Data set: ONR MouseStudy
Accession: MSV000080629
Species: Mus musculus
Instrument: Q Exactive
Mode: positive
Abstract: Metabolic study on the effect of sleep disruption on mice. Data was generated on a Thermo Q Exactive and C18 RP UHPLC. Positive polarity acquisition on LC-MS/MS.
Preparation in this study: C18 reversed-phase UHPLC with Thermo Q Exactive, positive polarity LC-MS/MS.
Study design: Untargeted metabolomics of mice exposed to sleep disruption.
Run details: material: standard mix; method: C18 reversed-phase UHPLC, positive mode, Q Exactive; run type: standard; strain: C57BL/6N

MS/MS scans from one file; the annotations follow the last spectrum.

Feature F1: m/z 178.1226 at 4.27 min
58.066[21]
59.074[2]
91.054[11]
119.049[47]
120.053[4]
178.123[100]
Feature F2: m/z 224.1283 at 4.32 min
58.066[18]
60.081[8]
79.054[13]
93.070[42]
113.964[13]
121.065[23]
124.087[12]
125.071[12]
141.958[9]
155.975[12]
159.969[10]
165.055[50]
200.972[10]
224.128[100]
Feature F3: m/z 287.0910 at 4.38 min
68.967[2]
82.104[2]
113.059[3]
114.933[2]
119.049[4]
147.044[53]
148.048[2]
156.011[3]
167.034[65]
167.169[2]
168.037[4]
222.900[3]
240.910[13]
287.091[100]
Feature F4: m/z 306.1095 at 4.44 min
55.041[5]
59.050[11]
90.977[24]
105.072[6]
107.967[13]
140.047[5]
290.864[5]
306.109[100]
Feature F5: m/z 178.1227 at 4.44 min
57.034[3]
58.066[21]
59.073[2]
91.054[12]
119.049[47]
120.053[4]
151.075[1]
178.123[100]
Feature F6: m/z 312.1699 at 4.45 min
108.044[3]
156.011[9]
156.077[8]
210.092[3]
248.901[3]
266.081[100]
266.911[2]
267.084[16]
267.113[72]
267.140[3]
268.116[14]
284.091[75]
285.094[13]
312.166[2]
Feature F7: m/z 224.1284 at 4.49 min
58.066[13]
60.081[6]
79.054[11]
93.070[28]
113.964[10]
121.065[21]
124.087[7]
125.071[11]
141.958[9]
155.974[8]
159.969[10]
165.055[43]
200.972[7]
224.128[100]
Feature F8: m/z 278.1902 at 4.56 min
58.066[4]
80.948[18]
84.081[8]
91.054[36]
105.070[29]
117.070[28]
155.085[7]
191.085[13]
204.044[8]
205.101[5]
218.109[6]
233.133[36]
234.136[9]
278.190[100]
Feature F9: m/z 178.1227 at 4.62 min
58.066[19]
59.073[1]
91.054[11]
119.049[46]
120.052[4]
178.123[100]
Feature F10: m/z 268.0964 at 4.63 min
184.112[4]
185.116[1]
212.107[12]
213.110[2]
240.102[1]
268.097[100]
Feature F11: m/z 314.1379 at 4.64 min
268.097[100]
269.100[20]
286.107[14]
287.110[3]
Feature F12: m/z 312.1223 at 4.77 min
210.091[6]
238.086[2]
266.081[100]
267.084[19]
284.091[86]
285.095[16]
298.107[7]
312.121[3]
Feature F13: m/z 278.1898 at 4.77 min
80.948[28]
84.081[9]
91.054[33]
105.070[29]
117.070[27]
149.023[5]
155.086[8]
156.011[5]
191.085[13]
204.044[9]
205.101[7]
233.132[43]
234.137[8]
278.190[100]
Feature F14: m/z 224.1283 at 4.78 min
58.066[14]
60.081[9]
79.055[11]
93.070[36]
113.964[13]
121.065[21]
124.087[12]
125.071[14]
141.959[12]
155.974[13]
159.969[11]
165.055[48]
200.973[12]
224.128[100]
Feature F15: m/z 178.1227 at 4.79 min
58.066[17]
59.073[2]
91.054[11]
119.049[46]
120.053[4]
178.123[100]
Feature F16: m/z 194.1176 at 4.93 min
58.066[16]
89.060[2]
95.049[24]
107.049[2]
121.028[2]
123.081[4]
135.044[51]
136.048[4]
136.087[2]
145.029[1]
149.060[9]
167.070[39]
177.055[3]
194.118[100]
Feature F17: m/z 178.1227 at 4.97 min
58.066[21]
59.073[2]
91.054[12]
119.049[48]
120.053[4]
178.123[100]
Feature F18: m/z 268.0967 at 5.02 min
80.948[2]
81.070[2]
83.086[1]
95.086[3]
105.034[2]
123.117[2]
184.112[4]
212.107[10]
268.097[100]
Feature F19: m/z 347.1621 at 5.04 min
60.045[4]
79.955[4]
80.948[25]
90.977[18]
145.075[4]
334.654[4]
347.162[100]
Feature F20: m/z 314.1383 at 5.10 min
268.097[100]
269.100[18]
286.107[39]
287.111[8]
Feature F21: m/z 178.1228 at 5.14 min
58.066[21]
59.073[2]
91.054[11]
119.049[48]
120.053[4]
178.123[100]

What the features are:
F1 (178.1226): Ion formula C11H16NO+; adduct and structure open. Likely class: Benzene and substituted derivatives. (p = 1.00).
Structure candidates for C11H16NO [M]+, most likely first: (3-formylphenyl)methyl-trimethylazanium, C[N+](C)(C)Cc1cccc(C=O)c1, p=34% | (2-formylphenyl)methyl-trimethylazanium, C[N+](C)(C)Cc1ccccc1C=O, p=27% | trimethyl(phenacyl)azanium, C[N+](C)(C)CC(=O)c1ccccc1, p=16% | (4-formylphenyl)methyl-trimethylazanium, C[N+](C)(C)Cc1ccc(C=O)cc1, p=4% | none of these, p=19%
Peak assignments: 178.123 = C11H16NO+ precursor | 119.049 = C8H7O+ loss of C3H9N | 91.054 = C7H7+ loss of C4H9NO | 58.066 = C3H8N+
F2 (224.1283): Ion formula C12H18NO3+; adduct and structure open. (p = 1.00).
Peak assignments: 224.128 = C12H18NO3+ precursor | 165.055 = C9H9O3+ loss of C3H9N | 121.065 = C8H9O+ | 93.070 = C7H9+ | 79.054 = C6H7+ | 60.081 = C3H10N+ | 58.066 = C3H8N+
F3 (287.0910): Neutral formula C16H14O5 ([M+H]+); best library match Sakuranetin, SMILES COc1cc(O)c2c(c1)OC(c1ccc(O)cc1)CC2=O. (Phenylpropanoids and polyketides > Flavonoids).
Peak assignments: 287.091 = C16H15O5+ precursor | 167.034 = C8H7O4+ | 147.044 = C9H7O2+ | 119.049 = C8H7O+
F4 (306.1095): No annotation.
F5 (178.1227): Ion formula C11H16NO+; adduct and structure open. Likely class: Benzene and substituted derivatives. (p = 1.00).
Structure candidates for C11H16NO [M]+, most likely first: (3-formylphenyl)methyl-trimethylazanium, C[N+](C)(C)Cc1cccc(C=O)c1, p=34% | (2-formylphenyl)methyl-trimethylazanium, C[N+](C)(C)Cc1ccccc1C=O, p=27% | trimethyl(phenacyl)azanium, C[N+](C)(C)CC(=O)c1ccccc1, p=16% | (4-formylphenyl)methyl-trimethylazanium, C[N+](C)(C)Cc1ccc(C=O)cc1, p=4% | none of these, p=19%
Peak assignments: 178.123 = C11H16NO+ precursor | 119.049 = C8H7O+ loss of C3H9N | 91.054 = C7H7+ loss of C4H9NO | 58.066 = C3H8N+ | 57.034 = C3H5O+
F6 (312.1699): Unassigned.
F7 (224.1284): Ion formula C12H18NO3+; adduct and structure open.
Peak assignments: 224.128 = C12H18NO3+ precursor | 165.055 = C9H9O3+ loss of C3H9N | 121.065 = C8H9O+ | 93.070 = C7H9+ | 79.054 = C6H7+ | 60.081 = C3H10N+ | 58.066 = C3H8N+
F8 (278.1902): Ion formula C20H24N+; adduct and structure open. Likely class: Dibenzocycloheptenes.
Peak assignments: 278.190 = C20H24N+ precursor | 233.133 = C18H17+ loss of C2H7N | 218.109 = C17H14+• | 205.101 = C16H13+ loss of C4H11N | 191.085 = C15H11+ loss of C5H13N | 155.085 = C12H11+ | 117.070 = C9H9+ | 105.070 = C8H9+ | 91.054 = C7H7+ | 84.081 = C5H10N+ | 58.066 = C3H8N+
F9 (178.1227): Ion formula C11H16NO+; adduct and structure open. Likely class: Benzene and substituted derivatives. (p = 1.00).
Structure candidates for C11H16NO [M]+, most likely first: (3-formylphenyl)methyl-trimethylazanium, C[N+](C)(C)Cc1cccc(C=O)c1, p=34% | (2-formylphenyl)methyl-trimethylazanium, C[N+](C)(C)Cc1ccccc1C=O, p=27% | trimethyl(phenacyl)azanium, C[N+](C)(C)CC(=O)c1ccccc1, p=16% | (4-formylphenyl)methyl-trimethylazanium, C[N+](C)(C)Cc1ccc(C=O)cc1, p=4% | none of these, p=19%
Peak assignments: 178.123 = C11H16NO+ precursor | 119.049 = C8H7O+ loss of C3H9N | 91.054 = C7H7+ loss of C4H9NO | 58.066 = C3H8N+
F10 (268.0964): Ion formula C16H14NO3+; adduct and structure open. Likely class: Coumarins and derivatives.
Structure candidates for C16H15NO4 [M+H-H2O]+, most likely first: Coumarin 343, O=C(O)c1cc2cc3c4c(c2oc1=O)CCCN4CCC3, p=30% | none of these, p=70%
Peak assignments: 268.097 = C16H14NO3+ precursor | 240.102 = C15H14NO2+ loss of CO | 212.107 = C14H14NO+ loss of C2O2 | 184.112 = C13H14N+ loss of C3O3
F11 (314.1379): Best structure, with high confidence: Coumarin 314, CCOC(=O)c1cc2cc3c4c(c2oc1=O)CCCN4CCC3 (C18H19NO4, [M+H]+). Likely class: Coumarins and derivatives.
Structure candidates for C18H19NO4 [M+H]+, most likely first: Coumarin 314, CCOC(=O)c1cc2cc3c4c(c2oc1=O)CCCN4CCC3, p=93% | none of these, p=7%
Peak assignments: 286.107 = C16H16NO4+ loss of C2H4 | 268.097 = C16H14NO3+ loss of C2H6O
F12 (312.1223): Ion formula C18H18NO4+; adduct and structure open. (p = 0.98).
Peak assignments: 312.121 = C18H18NO4+ precursor | 298.107 = C17H16NO4+ loss of CH2 | 284.091 = C16H14NO4+ loss of C2H4 | 266.081 = C16H12NO3+ loss of C2H6O | 210.091 = C14H12NO+
F13 (278.1898): Ion formula C20H24N+; adduct and structure open. Likely class: Dibenzocycloheptenes. (p = 1.00).
Peak assignments: 278.190 = C20H24N+ precursor | 233.132 = C18H17+ loss of C2H7N | 205.101 = C16H13+ loss of C4H11N | 191.085 = C15H11+ loss of C5H13N | 155.086 = C12H11+ | 117.070 = C9H9+ | 105.070 = C8H9+ | 91.054 = C7H7+ | 84.081 = C5H10N+
F14 (224.1283): Ion formula C12H18NO3+; adduct and structure open.
Peak assignments: 224.128 = C12H18NO3+ precursor | 165.055 = C9H9O3+ loss of C3H9N | 121.065 = C8H9O+ | 93.070 = C7H9+ | 79.055 = C6H7+ | 60.081 = C3H10N+ | 58.066 = C3H8N+
F15 (178.1227): Ion formula C11H16NO+; adduct and structure open. Likely class: Benzene and substituted derivatives.
Structure candidates for C11H16NO [M]+, most likely first: (3-formylphenyl)methyl-trimethylazanium, C[N+](C)(C)Cc1cccc(C=O)c1, p=34% | (2-formylphenyl)methyl-trimethylazanium, C[N+](C)(C)Cc1ccccc1C=O, p=27% | trimethyl(phenacyl)azanium, C[N+](C)(C)CC(=O)c1ccccc1, p=16% | (4-formylphenyl)methyl-trimethylazanium, C[N+](C)(C)Cc1ccc(C=O)cc1, p=4% | none of these, p=19%
Peak assignments: 178.123 = C11H16NO+ precursor | 119.049 = C8H7O+ loss of C3H9N | 91.054 = C7H7+ loss of C4H9NO | 58.066 = C3H8N+
F16 (194.1176): Ion formula C11H16NO2+; adduct and structure open.
Peak assignments: 194.118 = C11H16NO2+ precursor | 149.060 = C9H9O2+ loss of C2H7N | 135.044 = C8H7O2+ loss of C3H9N | 123.081 = C8H11O+ loss of C3H5NO | 95.049 = C6H7O+ loss of C5H9NO | 58.066 = C3H8N+
F17 (178.1227): Ion formula C11H16NO+; adduct and structure open. Likely class: Benzene and substituted derivatives. (p = 1.00).
Structure candidates for C11H16NO [M]+, most likely first: (3-formylphenyl)methyl-trimethylazanium, C[N+](C)(C)Cc1cccc(C=O)c1, p=34% | (2-formylphenyl)methyl-trimethylazanium, C[N+](C)(C)Cc1ccccc1C=O, p=27% | trimethyl(phenacyl)azanium, C[N+](C)(C)CC(=O)c1ccccc1, p=16% | (4-formylphenyl)methyl-trimethylazanium, C[N+](C)(C)Cc1ccc(C=O)cc1, p=4% | none of these, p=19%
Peak assignments: 178.123 = C11H16NO+ precursor | 119.049 = C8H7O+ loss of C3H9N | 91.054 = C7H7+ loss of C4H9NO | 58.066 = C3H8N+
F18 (268.0967): Best ion formula, uncertain: C16H14NO3+.
Peak assignments: 268.097 = C16H14NO3+ precursor | 212.107 = C14H14NO+ loss of C2O2 | 184.112 = C13H14N+ loss of C3O3 | 105.034 = C7H5O+ | 81.070 = C6H9+
F19 (347.1621): Unknown.
F20 (314.1383): Best structure, with high confidence: Coumarin 314, CCOC(=O)c1cc2cc3c4c(c2oc1=O)CCCN4CCC3 (C18H19NO4, [M+H]+). Likely class: Coumarins and derivatives.
Structure candidates for C18H19NO4 [M+H]+, most likely first: Coumarin 314, CCOC(=O)c1cc2cc3c4c(c2oc1=O)CCCN4CCC3, p=94% | none of these, p=6%
Peak assignments: 286.107 = C16H16NO4+ loss of C2H4 | 268.097 = C16H14NO3+ loss of C2H6O
F21 (178.1228): Ion formula C11H16NO+; adduct and structure open. Likely class: Benzene and substituted derivatives.
Structure candidates for C11H16NO [M]+, most likely first: (3-formylphenyl)methyl-trimethylazanium, C[N+](C)(C)Cc1cccc(C=O)c1, p=34% | (2-formylphenyl)methyl-trimethylazanium, C[N+](C)(C)Cc1ccccc1C=O, p=27% | trimethyl(phenacyl)azanium, C[N+](C)(C)CC(=O)c1ccccc1, p=16% | (4-formylphenyl)methyl-trimethylazanium, C[N+](C)(C)Cc1ccc(C=O)cc1, p=4% | none of these, p=19%
Peak assignments: 178.123 = C11H16NO+ precursor | 119.049 = C8H7O+ loss of C3H9N | 91.054 = C7H7+ loss of C4H9NO | 58.066 = C3H8N+
